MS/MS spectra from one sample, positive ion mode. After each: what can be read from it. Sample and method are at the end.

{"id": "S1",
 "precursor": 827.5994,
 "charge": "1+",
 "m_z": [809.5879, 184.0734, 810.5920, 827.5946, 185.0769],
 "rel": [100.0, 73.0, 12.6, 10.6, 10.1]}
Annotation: Unassigned.

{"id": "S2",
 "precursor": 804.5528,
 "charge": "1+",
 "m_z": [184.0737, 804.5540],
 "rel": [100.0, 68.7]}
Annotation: Ion C46H79NO8P+, likely [M+H]+ of C46H78NO8P; structure open. Likely class: Glycerophospholipids. Confidence 0.92.
Annotated peaks: 184.0737 = C5H15NO4P+; 804.5540 = C46H79NO8P+ precursor

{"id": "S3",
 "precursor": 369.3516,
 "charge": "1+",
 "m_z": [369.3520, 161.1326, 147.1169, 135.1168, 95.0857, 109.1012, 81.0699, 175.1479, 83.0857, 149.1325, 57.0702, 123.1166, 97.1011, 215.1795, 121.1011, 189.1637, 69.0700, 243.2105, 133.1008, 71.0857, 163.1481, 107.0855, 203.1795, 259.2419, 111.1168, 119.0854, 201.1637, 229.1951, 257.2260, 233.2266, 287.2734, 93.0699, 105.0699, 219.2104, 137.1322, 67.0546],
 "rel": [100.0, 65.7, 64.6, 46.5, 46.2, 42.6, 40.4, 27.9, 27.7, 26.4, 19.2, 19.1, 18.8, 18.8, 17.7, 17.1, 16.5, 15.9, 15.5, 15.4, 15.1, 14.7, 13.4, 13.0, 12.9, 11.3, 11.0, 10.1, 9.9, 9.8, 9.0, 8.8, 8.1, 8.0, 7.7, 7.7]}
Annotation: The ion is C27H45+. Confidence 1.00.
Annotated peaks: 57.0702 = C4H9+; 67.0546 = C5H7+; 69.0700 = C5H9+; 71.0857 = C5H11+; 81.0699 = C6H9+; 83.0857 = C6H11+; 93.0699 = C7H9+; 95.0857 = C7H11+; 97.1011 = C7H13+; 105.0699 = C8H9+; 107.0855 = C8H11+; 109.1012 = C8H13+; 111.1168 = C8H15+; 119.0854 = C9H11+; 121.1011 = C9H13+; 123.1166 = C9H15+; 133.1008 = C10H13+; 135.1168 = C10H15+; 137.1322 = C10H17+; 147.1169 = C11H15+; 149.1325 = C11H17+; 161.1326 = C12H17+; 163.1481 = C12H19+; 175.1479 = C13H19+; 189.1637 = C14H21+; 201.1637 = C15H21+; 203.1795 = C15H23+; 215.1795 = C16H23+; 219.2104 = C16H27+; 229.1951 = C17H25+; 233.2266 = C17H29+; 243.2105 = C18H27+; 257.2260 = C19H29+; 259.2419 = C19H31+; 287.2734 = C21H35+ (loss of C6H10); 369.3520 = C27H45+ precursor

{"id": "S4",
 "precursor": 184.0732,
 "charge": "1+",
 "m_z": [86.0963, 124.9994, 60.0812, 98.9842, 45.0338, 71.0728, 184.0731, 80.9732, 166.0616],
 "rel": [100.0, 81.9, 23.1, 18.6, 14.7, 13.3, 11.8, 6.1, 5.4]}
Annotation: The ion is C5H15NO4P+. Confidence 1.00.
Annotated peaks: 45.0338 = C2H5O+; 60.0812 = C3H10N+; 80.9732 = H2O3P+; 86.0963 = C5H12N+ (loss of H3PO4); 98.9842 = H4O4P+ (loss of C5H11N); 124.9994 = C2H6O4P+ (loss of C3H9N); 184.0731 = C5H15NO4P+ precursor

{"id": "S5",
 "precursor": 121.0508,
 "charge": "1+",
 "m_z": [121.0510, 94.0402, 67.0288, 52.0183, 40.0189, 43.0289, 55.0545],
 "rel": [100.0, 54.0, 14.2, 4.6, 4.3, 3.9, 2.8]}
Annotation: Level 2: Purine | C5H4N4 | [M+H]+ | c1ncc2nc[nH]c2n1.
Annotated peaks: 40.0189 = C2H2N+ (loss of C3H3N3); 52.0183 = C3H2N+ (loss of C2H3N3); 67.0288 = C3H3N2+ (loss of C2H2N2); 94.0402 = C4H4N3+ (loss of HCN); 121.0510 = C5H5N4+ precursor

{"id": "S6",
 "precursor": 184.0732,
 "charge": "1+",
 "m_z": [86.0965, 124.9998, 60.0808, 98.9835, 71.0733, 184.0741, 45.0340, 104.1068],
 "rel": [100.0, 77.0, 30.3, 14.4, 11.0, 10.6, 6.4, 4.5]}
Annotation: The ion is C5H15NO4P+. Confidence 1.00.
Annotated peaks: 45.0340 = C2H5O+; 60.0808 = C3H10N+; 86.0965 = C5H12N+ (loss of H3PO4); 98.9835 = H4O4P+ (loss of C5H11N); 104.1068 = C5H14NO+ (loss of HPO3); 124.9998 = C2H6O4P+ (loss of C3H9N); 184.0741 = C5H15NO4P+ precursor

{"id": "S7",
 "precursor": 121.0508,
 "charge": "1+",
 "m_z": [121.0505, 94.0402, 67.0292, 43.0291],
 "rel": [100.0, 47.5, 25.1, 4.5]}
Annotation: Neutral formula C5H4N4 ([M+H]+); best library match Purine, SMILES c1ncc2nc[nH]c2n1.
Annotated peaks: 67.0292 = C3H3N2+ (loss of C2H2N2); 94.0402 = C4H4N3+ (loss of HCN); 121.0505 = C5H5N4+ precursor

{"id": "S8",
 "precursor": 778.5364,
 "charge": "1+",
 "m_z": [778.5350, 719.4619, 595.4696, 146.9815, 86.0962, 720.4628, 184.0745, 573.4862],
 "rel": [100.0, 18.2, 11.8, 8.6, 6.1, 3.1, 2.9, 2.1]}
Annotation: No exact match. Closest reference: PC 34:1 ([M+Na]+ 782.5670), shifted by -4.0313 (-H4). Likely C42H78NO8P, observed as [M+Na]+. Most simply four fewer hydrogens (two more double bonds or rings), position undetermined.
Annotated peaks: 86.0962 = C5H12N+; 146.9815 = C2H5NaO4P+; 184.0745 = C12H10NO+; 719.4619 = C39H69NaO8P+ (loss of C3H9N); 778.5350 = C42H78NNaO8P+ precursor

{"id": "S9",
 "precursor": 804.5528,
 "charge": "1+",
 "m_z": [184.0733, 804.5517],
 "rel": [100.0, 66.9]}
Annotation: [M+H]+ of PC 38:7, C46H78NO8P. Confidence 1.00.
Annotated peaks: 184.0733 = C5H15NO4P+; 804.5517 = C46H79NO8P+ precursor

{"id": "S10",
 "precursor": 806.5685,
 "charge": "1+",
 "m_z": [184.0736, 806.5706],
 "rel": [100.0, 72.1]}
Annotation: [M+H]+ of PC 38:6, C46H80NO8P. Confidence 0.94.
Annotated peaks: 184.0736 = C5H15NO4P+; 806.5706 = C46H81NO8P+ precursor

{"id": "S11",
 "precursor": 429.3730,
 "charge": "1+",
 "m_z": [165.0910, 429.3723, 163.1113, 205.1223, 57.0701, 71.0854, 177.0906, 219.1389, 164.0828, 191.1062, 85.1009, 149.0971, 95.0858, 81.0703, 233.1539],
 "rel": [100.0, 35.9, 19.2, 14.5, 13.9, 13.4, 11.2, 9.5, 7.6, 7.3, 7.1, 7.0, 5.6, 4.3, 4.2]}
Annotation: The ion is C29H49O2+. Confidence 0.99.
Annotated peaks: 57.0701 = C4H9+; 71.0854 = C5H11+; 81.0703 = C6H9+; 85.1009 = C6H13+; 95.0858 = C7H11+; 163.1113 = C11H15O+; 165.0910 = C10H13O2+; 177.0906 = C11H13O2+; 191.1062 = C12H15O2+; 205.1223 = C13H17O2+; 233.1539 = C15H21O2+; 429.3723 = C29H49O2+ precursor
Candidates, with the chance of each: Cc1c(C)c2c(c(C)c1O)C=CC(C)(CCCC(C)CCCC(C)CCCC(C)C)O2 as [M+H]+: 12%; Tocopherylquinone, CC1=C(C)C(=O)C(CCC(C)(O)CCCC(C)CCCC(C)CCCC(C)C)=C(C)C1=O as [M+H-H2O]+: 9%; Cc1c(C)c2c(c(C)c1O)CCC(C)(CCCC(C)CCCC(C)CCCC(C)(C)O)O2 as [M+H-H2O]+: 4%; 13-hydroxy-alpha-tocopherol, Cc1c(C)c2c(c(C)c1O)CCC(C)(CCCC(C)CCCC(C)CCCC(C)CO)O2 as [M+H-H2O]+: 3%; other: 72%

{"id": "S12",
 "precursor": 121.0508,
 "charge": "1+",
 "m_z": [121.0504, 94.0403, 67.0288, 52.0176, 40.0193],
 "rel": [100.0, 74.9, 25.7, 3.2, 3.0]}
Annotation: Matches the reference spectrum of Purine. Formula C5H4N4, ion [M+H]+, structure c1ncc2nc[nH]c2n1.
Annotated peaks: 52.0176 = C3H2N+ (loss of C2H3N3); 67.0288 = C3H3N2+ (loss of C2H2N2); 94.0403 = C4H4N3+ (loss of HCN); 121.0504 = C5H5N4+ precursor

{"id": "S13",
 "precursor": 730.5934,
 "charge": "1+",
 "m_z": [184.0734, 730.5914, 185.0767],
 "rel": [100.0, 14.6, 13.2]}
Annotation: Unknown.

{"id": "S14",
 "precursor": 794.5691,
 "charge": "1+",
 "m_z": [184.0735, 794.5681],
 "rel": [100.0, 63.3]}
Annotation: Ion C45H81NO8P+, likely [M+H]+ of C45H80NO8P; structure open. Confidence 1.00.
Annotated peaks: 184.0735 = C5H15NO4P+; 794.5681 = C45H81NO8P+ precursor

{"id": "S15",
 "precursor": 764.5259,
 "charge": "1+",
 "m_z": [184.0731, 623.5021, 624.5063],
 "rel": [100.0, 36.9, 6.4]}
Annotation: The ion is C43H75NO8P+. Confidence 0.99.
Annotated peaks: 184.0731 = C5H15NO4P+; 623.5021 = C41H67O4+

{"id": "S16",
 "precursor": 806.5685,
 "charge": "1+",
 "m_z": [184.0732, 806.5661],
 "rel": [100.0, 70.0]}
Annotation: Ion C46H81NO8P+, likely [M+H]+ of C46H80NO8P; structure open. Likely class: Glycerophospholipids. Confidence 0.97.
Annotated peaks: 184.0732 = C5H15NO4P+; 806.5661 = C46H81NO8P+ precursor

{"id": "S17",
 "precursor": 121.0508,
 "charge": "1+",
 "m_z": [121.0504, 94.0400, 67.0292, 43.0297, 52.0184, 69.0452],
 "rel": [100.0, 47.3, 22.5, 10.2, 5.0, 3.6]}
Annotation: C5H4N4, seen as [M+H]+. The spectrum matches Purine, c12cncnc1[nH]cn2 (MSI level 2).
Annotated peaks: 52.0184 = C3H2N+ (loss of C2H3N3); 67.0292 = C3H3N2+ (loss of C2H2N2); 94.0400 = C4H4N3+ (loss of HCN); 121.0504 = C5H5N4+ precursor

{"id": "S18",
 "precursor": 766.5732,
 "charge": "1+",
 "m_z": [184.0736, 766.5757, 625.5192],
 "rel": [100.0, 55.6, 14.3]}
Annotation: ether phosphatidylcholine; PC O-36:5; C44H80NO7P; [M+H]+.
Annotated peaks: 184.0736 = C5H15NO4P+; 625.5192 = C41H69O4+; 766.5757 = C44H81NO7P+ precursor

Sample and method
Source: Homo sapiens
MS platform: 6545 Q-TOF LC/MS
Dose: 05 uL injection
Study: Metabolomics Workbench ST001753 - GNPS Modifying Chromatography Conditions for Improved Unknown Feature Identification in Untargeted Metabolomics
